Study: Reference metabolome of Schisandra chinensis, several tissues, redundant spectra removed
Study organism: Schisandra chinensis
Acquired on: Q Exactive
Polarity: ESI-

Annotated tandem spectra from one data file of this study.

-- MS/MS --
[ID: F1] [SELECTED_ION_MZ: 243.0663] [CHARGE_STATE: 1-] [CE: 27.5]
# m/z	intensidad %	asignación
119.0503	12
157.0661	6	C11H9O-
159.0453	15	C10H7O2-
163.0402	9
172.0531	9	C11H8O2-•
173.0609	15	C11H9O2-
182.0372	6
183.0451	8	C12H7O2-
199.0403	16	C12H7O3-
200.0480	15	C12H8O3-•
201.0558	50	C12H9O3-
215.0713	10	C13H11O3-
225.0558	11	C14H9O3-
243.0662	100	C14H11O4- (precursor)
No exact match. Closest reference: Protosappanin A, O=C1COc2cc(O)ccc2-c2cc(O)c(O)cc2C1 ([M-H]- 271.0612), shifted by -27.9949 (-CO). Likely C14H12O4, observed as [M-H]-. The scaffold is a hypothesis.

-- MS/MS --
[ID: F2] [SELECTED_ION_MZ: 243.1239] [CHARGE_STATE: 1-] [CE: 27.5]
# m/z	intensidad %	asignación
71.0501	5	C4H7O-
97.0294	5	C5H5O2-
99.0088	22	C4H3O3-
125.0974	8	C8H13O-
163.1130	8	C11H15O-
181.1235	32	C11H17O2-
199.1339	21	C11H19O3-
207.1027	48	C12H15O3-
225.1133	100	C12H17O4-
226.1170	5
243.1236	83	C12H19O5- (precursor)
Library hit: 4-Oxododecanedioic acid; C12H20O5; [M-H]-; O=C(O)CCCCCCCC(=O)CCC(=O)O. Lipid shorthand: FA 12:2;O3.

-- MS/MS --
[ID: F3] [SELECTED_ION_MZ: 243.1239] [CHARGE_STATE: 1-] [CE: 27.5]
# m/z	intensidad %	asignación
71.0501	3	C4H7O-
97.0297	3	C5H5O2-
99.0089	16	C4H3O3-
125.0971	6	C8H13O-
163.1127	6	C11H15O-
181.1236	18	C11H17O2-
199.1340	22	C11H19O3-
207.1028	36	C12H15O3-
225.1133	69	C12H17O4-
226.1169	3
243.1238	100	C12H19O5- (precursor)
[M-H]-, C12H20O5, O=C(O)CCCCCCCC(=O)CCC(=O)O, 4-Oxododecanedioic acid [level 2]

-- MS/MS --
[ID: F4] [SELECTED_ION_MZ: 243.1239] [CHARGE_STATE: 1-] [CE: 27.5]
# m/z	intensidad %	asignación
59.0138	60	C2H3O2-
72.9931	12	C2HO3-
107.0867	4	C8H11-
139.1130	7	C9H15O-
155.1077	3
183.1028	65	C10H15O3-
201.1134	100	C10H17O4-
202.1166	3
225.1137	5	C12H17O4-
243.1229	7	C12H19O5- (precursor)
Ion formula C12H19O5-; adduct and structure open. Estimated probability 1.00.

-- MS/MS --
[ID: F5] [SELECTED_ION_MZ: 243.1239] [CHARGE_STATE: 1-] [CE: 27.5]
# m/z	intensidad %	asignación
57.0345	4	C3H5O-
59.0138	67	C2H3O2-
73.0294	4	C3H5O2-
139.1131	44	C9H15O-
181.1236	25	C11H17O2-
182.1265	2
183.1027	61	C10H15O3-
184.1071	2
199.1341	23	C11H19O3-
207.1026	5	C12H15O3-
225.1134	23	C12H17O4-
243.1238	100	C12H19O5- (precursor)
Ion formula C12H19O5-; adduct and structure open. Estimated probability 1.00.

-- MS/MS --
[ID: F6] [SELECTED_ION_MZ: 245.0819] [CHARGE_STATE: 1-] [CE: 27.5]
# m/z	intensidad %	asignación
81.0347	5	C5H5O-
109.0296	9	C6H5O2-
123.0454	6	C7H7O2-
146.0373	4	C9H6O2-•
159.0452	12	C10H7O2-
161.0609	13	C10H9O2-
175.0402	8	C10H7O3-
175.0765	9	C11H11O2-
187.0401	16	C11H7O3-
188.0479	15	C11H8O3-•
202.0636	6	C12H10O3-•
203.0715	35	C12H11O3-
227.0715	7	C14H11O3-
245.0820	100	C14H13O4- (precursor)
Ion formula C14H13O4-; adduct and structure open. Estimated probability 1.00.

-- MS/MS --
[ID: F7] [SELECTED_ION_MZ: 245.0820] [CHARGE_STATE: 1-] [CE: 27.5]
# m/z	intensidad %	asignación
81.0346	5	C5H5O-
109.0296	8	C6H5O2-
123.0455	5	C7H7O2-
159.0453	12	C10H7O2-
161.0610	13	C10H9O2-
173.0609	4	C11H9O2-
175.0402	8	C10H7O3-
175.0765	8	C11H11O2-
187.0402	16	C11H7O3-
188.0480	14	C11H8O3-•
202.0636	6	C12H10O3-•
203.0715	36	C12H11O3-
227.0716	7	C14H11O3-
245.0819	100	C14H13O4- (precursor)
Ion formula C14H13O4-; adduct and structure open. Estimated probability 1.00.

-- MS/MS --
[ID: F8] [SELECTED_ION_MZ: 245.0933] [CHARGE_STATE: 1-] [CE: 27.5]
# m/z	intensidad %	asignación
58.0298	26	C2H4NO-
70.0298	18	C3H4NO-
72.0091	6	C2H2NO2-
72.0454	5	C3H6NO-
74.0248	100	C2H4NO2- glycinate
98.0248	29	C4H4NO2-
116.0356	29	C4H6NO3-
116.0507	35	C8H6N-
130.0661	5	C9H8N-
142.0663	10	C10H8N-
159.0925	7	C10H11N2-
201.1028	9	C12H13N2O-
203.0828	90	C11H11N2O2-
245.0931	68	C13H13N2O3- (precursor)
Putatively N-Acetyltryptophan (C13H14N2O3, [M-H]-): CC(=O)NC(Cc1c[nH]c2ccccc12)C(=O)O

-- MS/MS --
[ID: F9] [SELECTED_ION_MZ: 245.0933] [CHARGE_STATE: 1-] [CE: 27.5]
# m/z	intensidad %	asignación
58.0298	25	C2H4NO-
70.0298	16	C3H4NO-
72.0091	6	C2H2NO2-
72.0454	4	C3H6NO-
74.0248	100	C2H4NO2- glycinate
98.0249	24	C4H4NO2-
116.0355	23	C4H6NO3-
116.0506	32	C8H6N-
130.0665	4	C9H8N-
142.0665	9	C10H8N-
159.0931	6	C10H11N2-
201.1033	9	C12H13N2O-
203.0827	80	C11H11N2O2-
245.0933	64	C13H13N2O3- (precursor)
C13H14N2O3, seen as [M-H]-. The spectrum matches N-Acetyltryptophan, CC(=O)NC(Cc1c[nH]c2ccccc12)C(=O)O (MSI level 2).

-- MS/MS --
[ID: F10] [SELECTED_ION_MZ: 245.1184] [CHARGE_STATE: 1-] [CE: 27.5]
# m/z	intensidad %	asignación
201.1286	100	C14H17O-
202.1319	4
245.1183	82	C15H17O3- (precursor)
Ion formula C15H17O3-; adduct and structure open. Estimated probability 1.00.

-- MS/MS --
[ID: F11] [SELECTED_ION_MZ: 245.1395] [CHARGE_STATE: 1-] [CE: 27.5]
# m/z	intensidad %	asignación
59.0138	42	C2H3O2-
127.1129	5	C8H15O-
157.1234	22	C9H17O2-
185.1183	15	C10H17O3-
203.1289	100	C10H19O4-
204.1317	4
245.1393	3	C12H21O5- (precursor)
Ion formula C12H21O5-; adduct and structure open. Estimated probability 1.00.

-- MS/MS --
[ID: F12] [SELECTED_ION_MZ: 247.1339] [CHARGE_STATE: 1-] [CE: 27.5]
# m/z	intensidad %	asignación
69.0720	3
73.0295	4	C3H5O2-
85.0294	4
106.0425	11	C7H6O-•
111.0457	4
133.0661	16	C9H9O-
135.0817	58	C9H11O-
203.1442	100	C14H19O-
204.1470	4
229.1234	7	C15H17O2-
247.1340	71	C15H19O3- (precursor)
Ion formula C15H19O3-; adduct and structure open. Estimated probability 1.00.
